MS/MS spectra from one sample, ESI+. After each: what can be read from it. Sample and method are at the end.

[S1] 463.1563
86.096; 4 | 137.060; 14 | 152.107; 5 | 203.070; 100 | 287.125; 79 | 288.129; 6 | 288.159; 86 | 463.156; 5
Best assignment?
Likely formula C21H28O10 ([M+Na]+, ion C21H28NaO10+). This ion alone may not settle the call. RT = 3.6 min.
Annotated peaks: m/z 137.060 C8H9O2+; m/z 203.070 C12H11O3+; m/z 287.125 C15H20NaO4+ (C6H8O6 lost); m/z 463.156 C21H28NaO10+ (precursor)

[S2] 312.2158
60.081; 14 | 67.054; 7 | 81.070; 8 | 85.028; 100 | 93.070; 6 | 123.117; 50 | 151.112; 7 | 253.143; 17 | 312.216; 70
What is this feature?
acylcarnitine; CAR 10:2; C17H29NO4; [M+H]+. RT = 3.6 min.
Annotated peaks: m/z 60.081 C3H10N+; m/z 67.054 C5H7+; m/z 81.070 C6H9+; m/z 85.028 C4H5O2+; m/z 93.070 C7H9+; m/z 123.117 C9H15+ (C8H15NO4 lost); m/z 151.112 C10H15O+ (C7H15NO3 lost); m/z 253.143 C14H21O4+ (C3H9N lost); m/z 312.216 C17H30NO4+ (precursor)

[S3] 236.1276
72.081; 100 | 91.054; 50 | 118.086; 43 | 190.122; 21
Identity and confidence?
C13H17NO3, [M+H]+, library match (level 2). SMILES CC(C)C(NC(=O)Cc1ccccc1)C(=O)O. RT = 3.6 min.
Annotated peaks: m/z 72.081 C4H10N+ valine immonium; m/z 91.054 C7H7+ benzyl/tropylium; m/z 118.086 C5H12NO2+ (C8H6O lost); m/z 190.122 C12H16NO+ (CH2O2 lost)

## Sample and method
Species: Homo sapiens
Mass spectrometer: Q Exactive
Preparation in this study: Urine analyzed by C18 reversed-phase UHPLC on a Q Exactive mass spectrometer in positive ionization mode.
Sample: material: urine; method: C18 RP-UHPLC positive mode, Q Exactive; clinical group: type 1 diabetes
Study: SEED Grants - - Urine
MassIVE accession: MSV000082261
